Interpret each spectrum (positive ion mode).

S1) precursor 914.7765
[597.488, 11.2] C39H65O4+
[599.501, 20.2] C39H67O4+
[601.516, 7.0] C39H69O4+
[613.481, 11.1] C39H65O5+
[861.726, 2.8]
[879.742, 100.0] C57H99O6+ (H2O + NH3 lost)
[893.721, 12.2]
[897.751, 3.7]
[910.742, 11.5]
[914.778, 44.7] C57H104NO7+ (precursor)
Call: Ion C57H104NO7+, likely [M+NH4]+ of C57H100O7; structure open. Likely class: Glycerolipids. Estimated probability 0.95. It comes off at 545 s.

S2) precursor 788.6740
[184.073, 8.3]
[263.237, 1.2]
[489.394, 4.3] C31H53O4+
[491.409, 40.9] C31H55O4+
[493.424, 1.9] C31H57O4+
[573.488, 1.2]
[599.503, 22.0] C39H67O4+ (C10H23NO2 lost)
[601.518, 4.9] C39H69O4+ (C10H21NO2 lost)
[753.636, 0.8]
[771.648, 9.2] C49H87O6+ (NH3 lost)
[788.674, 100.0] C49H90NO6+ (precursor)
Call: Level 3: TG 46:4 | C49H86O6 | [M+NH4]+. Sum composition; the individual chains are not resolved. It comes off at 568 s.

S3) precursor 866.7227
[287.236, 1.0] C20H31O+
[337.274, 2.1] C21H37O3+
[339.288, 1.4] C21H39O3+
[519.440, 2.5] C33H59O4+
[521.454, 2.9] C33H61O4+
[543.439, 0.8] C35H59O4+
[545.455, 17.4] C35H61O4+
[547.471, 3.3] C35H63O4+
[567.441, 1.7] C37H59O4+
[569.456, 3.8] C37H61O4+
[571.470, 2.1] C37H63O4+
[573.485, 1.2] C37H65O4+
[595.473, 0.8] C39H63O4+
[597.486, 2.3] C39H65O4+
[599.502, 7.3] C39H67O4+
[601.515, 4.2] C39H69O4+
[623.501, 5.8] C41H67O4+
[625.518, 3.5] C41H69O4+
[825.696, 1.6] C53H93O6+ (C2H3N lost)
[842.721, 11.3]
[849.695, 6.8] C55H93O6+ (NH3 lost)
[866.722, 100.0] C55H96NO6+ (precursor)
Call: The ion is C55H96NO6+. Likely class: Glycerolipids. Estimated probability 0.99. It comes off at 588 s.

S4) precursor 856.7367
[263.235, 2.5] C18H31O+
[337.274, 3.8] C21H37O3+
[545.455, 4.7] C35H61O4+
[547.471, 61.9] C35H63O4+
[559.470, 25.3] C36H63O4+
[561.485, 6.8] C36H65O4+
[573.485, 47.3] C37H65O4+
[575.502, 2.6] C37H67O4+
[597.488, 4.4] C39H65O4+
[599.501, 59.6] C39H67O4+
[601.517, 5.4] C39H69O4+
[827.710, 10.0] C53H95O6+ (CH3N lost)
[839.708, 7.0] C54H95O6+ (NH3 lost)
[844.735, 42.6]
[856.738, 100.0] C54H98NO6+ (precursor)
Call: The ion is C54H98NO6+. Likely class: Glycerolipids. Estimated probability 0.99. It comes off at 598 s.

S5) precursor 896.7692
[245.226, 2.3]
[261.221, 2.3]
[263.237, 7.0] C18H31O+
[337.274, 5.7] C21H37O3+
[525.465, 2.2]
[597.487, 9.4] C39H65O4+
[597.585, 2.3]
[599.500, 100.0] C39H67O4+
[600.527, 5.4]
[600.899, 2.3]
[601.100, 6.3]
[601.291, 3.3]
[601.512, 12.0]
[617.512, 2.3]
[861.732, 7.0] C57H97O5+ (H2O + NH3 lost)
[879.739, 79.2] C57H99O6+ (NH3 lost)
[893.893, 4.5]
[896.764, 84.9] C57H102NO6+ (precursor)
Call: triacylglycerol; TG 54:6; C57H98O6; [M+NH4]+. It comes off at 603 s.

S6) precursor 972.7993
[203.180, 0.9]
[269.227, 0.9]
[287.237, 0.9]
[295.242, 0.7]
[313.253, 1.1] C22H33O+
[339.290, 4.2] C21H39O3+
[387.289, 0.6]
[623.504, 0.6]
[625.519, 24.9] C41H69O4+
[627.534, 1.5] C41H71O4+
[649.518, 2.5] C43H69O4+
[651.535, 20.2] C43H71O4+
[673.519, 4.2] C45H69O4+
[675.534, 0.5]
[927.741, 5.3] C61H99O6+ (C2H7N lost)
[955.775, 6.0] C63H103O6+ (NH3 lost)
[969.683, 1.1]
[972.798, 100.0] C63H106NO6+ (precursor)
Call: triacylglycerol; TG 60:10; C63H102O6; [M+NH4]+. It comes off at 617 s.

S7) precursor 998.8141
[313.253, 0.6]
[339.289, 0.7] C21H39O3+
[623.505, 2.1] C41H67O4+
[625.518, 1.0] C41H69O4+
[649.519, 2.0] C43H69O4+
[651.534, 12.1] C43H71O4+
[653.550, 3.6] C43H73O4+
[675.535, 0.6]
[677.549, 4.6] C45H73O4+
[699.536, 1.5] C47H71O4+
[701.551, 1.4] C47H73O4+
[963.783, 0.5]
[981.789, 4.8] C65H105O6+ (NH3 lost)
[992.860, 17.1]
[998.818, 100.0] C65H108NO6+ (precursor)
Call: Lipid: TG 62:11 (C65H104O6, [M+NH4]+). It comes off at 620 s.

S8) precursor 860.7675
[263.237, 0.8]
[339.290, 0.6]
[523.470, 4.6] C33H63O4+
[537.489, 0.8]
[551.504, 2.5] C35H67O4+
[559.474, 0.8]
[561.486, 17.6] C36H65O4+
[563.502, 23.8] C36H67O4+
[565.517, 1.1] C36H69O4+
[573.488, 1.9] C37H65O4+
[575.502, 10.8] C37H67O4+
[577.521, 1.8] C37H69O4+
[587.503, 12.0] C38H67O4+
[589.517, 2.8] C38H69O4+
[601.519, 12.7] C39H69O4+
[603.535, 5.7] C39H71O4+
[796.736, 6.2] C49H98NO6+ (C5H4 lost)
[825.732, 0.5]
[842.829, 2.6]
[843.742, 3.6] C54H99O6+ (NH3 lost)
[860.770, 100.0] C54H102NO6+ (precursor)
Call: The ion is C54H102NO6+. Likely class: Glycerolipids. Estimated probability 1.00. It comes off at 623 s.

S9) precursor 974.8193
[313.252, 1.0] C22H33O+
[339.289, 2.1] C21H39O3+
[599.502, 0.6]
[625.519, 1.4] C41H69O4+
[627.533, 16.0] C41H71O4+
[629.548, 1.9] C41H73O4+
[649.518, 1.6] C43H69O4+
[651.533, 8.6] C43H71O4+
[653.548, 3.4] C43H73O4+
[675.531, 2.6] C45H71O4+
[677.548, 0.5]
[701.548, 1.0] C47H73O4+
[955.767, 14.7]
[957.789, 4.6] C63H105O6+ (NH3 lost)
[974.815, 100.0] C63H108NO6+ (precursor)
Call: Level 3: TG 60:9 | C63H104O6 | [M+NH4]+. It comes off at 627 s.

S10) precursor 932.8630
[102.128, 2.8]
[203.179, 2.0]
[265.253, 3.1]
[287.236, 2.3]
[313.260, 5.3]
[339.287, 9.1] C21H39O3+
[577.519, 100.0] C37H69O4+
[601.514, 3.9]
[603.534, 57.2] C39H71O4+
[623.498, 4.1]
[625.518, 37.0]
[627.537, 5.6]
[651.533, 28.2]
[889.769, 2.2]
[907.770, 11.5]
[924.800, 23.2]
[925.319, 2.1]
[932.859, 10.5] C59H114NO6+ (precursor)
Call: Ion C59H114NO6+, likely [M+NH4]+ of C59H110O6; structure open. Likely class: Glycerolipids. Estimated probability 0.91. It comes off at 629 s.

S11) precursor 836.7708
[147.117, 4.7] C11H15+
[161.133, 4.7] C12H17+
[175.148, 3.2]
[215.179, 2.7]
[233.227, 2.5]
[243.210, 4.8] C18H27+
[257.225, 2.4]
[259.242, 3.1]
[273.259, 2.1]
[287.273, 3.4]
[369.351, 100.0] C27H45+
[537.487, 11.2] C34H65O4+
[549.487, 2.2]
[551.506, 3.4]
[563.501, 15.2] C36H67O4+
[565.520, 2.1]
[577.519, 10.2] C37H69O4+
[714.612, 3.9]
[836.768, 40.4] C52H102NO6+ (precursor)
Call: Ion C52H102NO6+, likely [M+NH4]+ of C52H98O6; structure open. Likely class: Glycerolipids. Estimated probability 0.96. It comes off at 633 s.

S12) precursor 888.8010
[263.238, 0.8]
[551.502, 5.0] C35H67O4+
[561.484, 0.9] C36H65O4+
[563.504, 2.1] C36H67O4+
[565.520, 1.5] C36H69O4+
[575.502, 6.3] C37H67O4+
[577.518, 18.1] C37H69O4+
[587.504, 1.2] C38H67O4+
[589.519, 22.9] C38H69O4+
[591.534, 16.8] C38H71O4+
[601.520, 16.4] C39H69O4+
[603.536, 5.7] C39H71O4+
[605.544, 0.9]
[615.535, 5.6] C40H71O4+
[617.550, 0.9]
[629.555, 0.8]
[850.790, 0.7]
[862.782, 6.9] C54H104NO6+ (C2H2 lost)
[870.865, 1.6]
[871.778, 3.3] C56H103O6+ (NH3 lost)
[888.802, 100.0] C56H106NO6+ (precursor)
Call: The ion is C56H106NO6+. Likely class: Glycerolipids. Estimated probability 1.00. It comes off at 636 s.

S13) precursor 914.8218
[265.253, 4.1] C18H33O+
[575.502, 8.7] C37H67O4+
[577.518, 100.0] C37H69O4+
[579.534, 6.9] C37H71O4+
[599.503, 3.4]
[601.519, 3.2]
[603.533, 71.1] C39H71O4+
[615.534, 3.6]
[617.551, 7.7] C40H73O4+
[897.786, 2.5]
[914.817, 35.2] C58H108NO6+ (precursor)
Call: Lipid: TG 55:4 (C58H104O6, [M+NH4]+). It comes off at 639 s.

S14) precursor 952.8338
[287.236, 0.6]
[313.274, 1.0] C19H37O3+
[323.273, 1.0] C24H35+
[339.290, 1.8] C21H39O3+
[341.284, 1.8] C24H37O+
[577.519, 17.4] C37H69O4+
[603.534, 3.8] C39H71O4+
[625.518, 2.2] C41H69O4+
[627.533, 1.0] C41H71O4+
[629.549, 2.2] C41H73O4+
[631.566, 8.1] C41H75O4+
[651.532, 0.8] C43H71O4+
[653.550, 11.9] C43H73O4+
[655.566, 1.1] C43H75O4+
[679.565, 9.0] C45H75O4+
[917.793, 1.0] C61H105O5+ (H2O + NH3 lost)
[931.775, 4.0]
[931.845, 2.8]
[935.805, 12.4] C61H107O6+ (NH3 lost)
[949.771, 0.8]
[952.830, 100.0] C61H110NO6+ (precursor)
Call: Level 3: TG 58:6 | C61H106O6 | [M+NH4]+. It comes off at 639 s.

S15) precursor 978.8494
[323.274, 0.7] C24H35+
[339.290, 1.6] C21H39O3+
[341.285, 1.2] C24H37O+
[603.536, 14.1] C39H71O4+
[605.547, 0.5]
[629.552, 0.8] C41H73O4+
[631.567, 3.4] C41H75O4+
[651.535, 0.9] C43H71O4+
[653.551, 0.7] C43H73O4+
[655.567, 0.8] C43H75O4+
[657.581, 1.1] C43H77O4+
[677.550, 1.0] C45H73O4+
[679.568, 11.5] C45H75O4+
[681.583, 1.1] C45H77O4+
[943.813, 0.6]
[946.878, 1.3]
[960.807, 0.8]
[960.896, 1.3]
[961.825, 8.3] C63H109O6+ (NH3 lost)
[975.718, 0.7]
[978.850, 100.0] C63H112NO6+ (precursor)
Call: Lipid: TG 60:7 (C63H108O6, [M+NH4]+). Sum composition; the individual chains are not resolved. It comes off at 642 s.

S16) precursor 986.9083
[88.113, 2.1]
[102.128, 12.6]
[972.895, 100.0] C62H118NO6+ (CH2 lost)
[986.910, 76.1] C63H120NO6+ (precursor)
Call: The ion is C63H120NO6+. Likely class: Glycerolipids. Estimated probability 0.96. It comes off at 645 s.

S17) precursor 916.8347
[264.269, 1.2]
[265.254, 1.1]
[551.506, 2.1] C35H67O4+
[577.520, 37.3] C37H69O4+
[579.536, 32.1] C37H71O4+
[591.537, 1.4]
[601.519, 9.5] C39H69O4+
[603.535, 7.0] C39H71O4+
[605.552, 40.3] C39H73O4+
[611.880, 1.1]
[612.887, 6.0]
[613.893, 3.3]
[614.623, 1.3]
[615.538, 2.9] C40H71O4+
[617.552, 16.7] C40H73O4+
[619.568, 11.8] C40H75O4+
[629.553, 1.2]
[643.568, 1.7] C42H75O4+
[878.817, 14.7] C55H108NO6+ (C3H2 lost)
[898.895, 6.5]
[899.808, 2.8] C58H107O6+ (NH3 lost)
[916.832, 100.0] C58H110NO6+ (precursor)
Call: The ion is C58H110NO6+. Likely class: Glycerolipids. Estimated probability 0.97. It comes off at 653 s.

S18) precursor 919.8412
[575.504, 9.0]
[576.505, 17.7]
[577.518, 9.8]
[578.521, 17.5]
[603.534, 29.8]
[604.538, 65.0]
[605.550, 50.7]
[606.554, 100.0]
[607.566, 12.2] C39H75O4+
[608.570, 22.1]
[620.568, 2.2]
[631.566, 15.3]
[632.569, 41.3]
[905.835, 45.7] C56H109N2O6+ (CH2 lost)
[919.839, 30.7] C57H111N2O6+ (precursor)
Call: The ion is C57H111N2O6+. Another ion of the same compound would help confirm this. Estimated probability 0.96. It comes off at 654 s.

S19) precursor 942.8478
[575.499, 1.4] C37H67O4+
[576.505, 2.4]
[578.522, 2.3]
[599.502, 12.6] C39H67O4+
[603.535, 3.9] C39H71O4+
[604.537, 8.6]
[605.548, 7.8] C39H73O4+
[606.554, 13.2]
[607.566, 2.1] C39H75O4+
[608.569, 2.1]
[619.565, 2.6] C40H75O4+
[620.566, 3.6] C39H74NO4+
[621.576, 1.9] C40H77O4+
[631.563, 3.2] C41H75O4+
[632.571, 6.0]
[643.566, 3.3] C42H75O4+
[645.582, 23.2] C42H77O4+
[905.836, 11.1]
[919.835, 22.5]
[919.910, 1.3]
[925.817, 7.0] C60H109O6+ (NH3 lost)
[942.845, 100.0] C60H112NO6+ (precursor)
Call: The ion is C60H112NO6+. Likely class: Glycerolipids. Estimated probability 0.94. It comes off at 654 s.

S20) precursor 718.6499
[135.116, 2.6]
[147.116, 4.2] C11H15+
[161.132, 4.6] C12H17+
[175.147, 2.6]
[203.179, 2.0]
[215.178, 2.2]
[243.210, 4.0] C18H27+
[257.226, 2.9]
[287.273, 2.9]
[369.351, 64.2] C27H45+
[383.368, 72.9] C28H47+
[397.383, 100.0] C29H49+
[663.456, 2.8]
[680.634, 13.6] C46H82NO2+ (C3H2 lost)
[701.627, 2.0]
[718.649, 38.5] C49H84NO2+ (precursor)
Call: [M+NH4]+ of CE 22:4, C49H80O2 (rule-based lipid annotation). It comes off at 656 s.

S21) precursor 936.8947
[88.113, 26.9]
[577.523, 5.9]
[579.529, 3.6]
[591.537, 5.5]
[591.570, 6.2] C39H75O3+
[593.551, 9.7] C38H73O4+
[595.557, 2.3]
[605.536, 2.0]
[605.562, 3.9]
[619.566, 9.0]
[621.572, 3.2]
[623.500, 3.0]
[845.671, 3.3]
[871.771, 24.7]
[875.814, 2.3]
[887.741, 5.6]
[887.820, 3.5]
[892.778, 6.5]
[892.834, 29.9] C56H110NO6+ (C3H8 lost)
[894.841, 88.7] C56H112NO6+ (C3H6 lost)
[919.806, 3.2]
[936.896, 100.0] C59H118NO6+ (precursor)
Call: The ion is C59H118NO6+. Estimated probability 0.91. It comes off at 660 s.

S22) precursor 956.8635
[577.513, 0.6]
[599.504, 13.0] C39H67O4+
[601.519, 1.1] C39H69O4+
[605.550, 1.4] C39H73O4+
[627.535, 0.5]
[629.549, 0.7]
[631.565, 1.1] C41H75O4+
[633.583, 0.8]
[655.568, 1.3] C43H75O4+
[657.582, 2.9] C43H77O4+
[659.599, 22.4] C43H79O4+
[661.615, 1.0] C43H81O4+
[871.772, 0.8]
[892.827, 0.8]
[894.842, 2.1]
[936.817, 4.2]
[936.892, 3.4]
[939.837, 9.3] C61H111O6+ (NH3 lost)
[950.824, 16.6]
[950.924, 1.4]
[953.795, 0.7]
[956.867, 100.0] C61H114NO6+ (precursor)
Call: [M+NH4]+ of TG 58:4, C61H110O6 (rule-based lipid annotation). It comes off at 660 s.

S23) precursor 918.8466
[263.237, 0.6]
[369.353, 14.7] C27H45+
[547.469, 0.7]
[561.488, 0.8] C36H65O4+
[575.503, 14.8] C37H67O4+
[577.516, 0.6]
[589.518, 2.2] C38H69O4+
[591.534, 0.9] C38H71O4+
[603.535, 6.2] C39H71O4+
[605.549, 1.6] C39H73O4+
[613.895, 1.7]
[614.896, 1.2]
[617.549, 4.1] C40H73O4+
[619.565, 8.4] C40H75O4+
[621.581, 19.2] C40H77O4+
[631.567, 2.1] C41H75O4+
[645.580, 15.3] C42H77O4+
[647.601, 0.7]
[659.594, 0.8] C43H79O4+
[668.633, 2.3]
[901.820, 0.6]
[918.848, 100.0] C58H112NO6+ (precursor)
Call: Level 3: TG 55:2 | C58H108O6 | [M+NH4]+. It comes off at 663 s.

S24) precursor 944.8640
[263.236, 0.7]
[369.351, 5.0] C27H45+
[573.489, 0.7]
[575.502, 2.2] C37H67O4+
[601.518, 19.0] C39H69O4+
[603.532, 0.7]
[615.535, 0.7]
[617.549, 0.9] C40H73O4+
[629.550, 0.8]
[631.563, 0.8]
[643.564, 0.7]
[645.581, 19.5] C42H77O4+
[647.596, 20.3] C42H79O4+
[671.596, 2.0] C44H79O4+
[673.610, 0.8] C44H81O4+
[926.922, 0.6]
[927.836, 3.5] C60H111O6+ (NH3 lost)
[941.819, 0.5]
[944.861, 100.0] C60H114NO6+ (precursor)
Call: Lipid: TG 57:3 (C60H110O6, [M+NH4]+). It comes off at 665 s.

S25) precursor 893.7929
[565.555, 1.7] C37H73O3+
[573.487, 1.5]
[575.505, 1.0]
[587.539, 0.6]
[589.556, 12.7]
[591.571, 21.7]
[593.584, 4.1] C39H77O3+
[601.520, 4.6]
[615.569, 3.4]
[617.587, 2.0]
[846.676, 0.8]
[862.828, 0.5]
[871.810, 5.2]
[888.669, 0.5]
[888.837, 17.9]
[893.792, 100.0] C57H106NaO5+ (precursor)
Call: Best ion formula, uncertain: C57H106NaO5+. It comes off at 667 s.

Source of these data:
Source: Mus musculus
Time: 10 months
Material: plasma
Treatment: maternal control diet plus BPA
Dataset: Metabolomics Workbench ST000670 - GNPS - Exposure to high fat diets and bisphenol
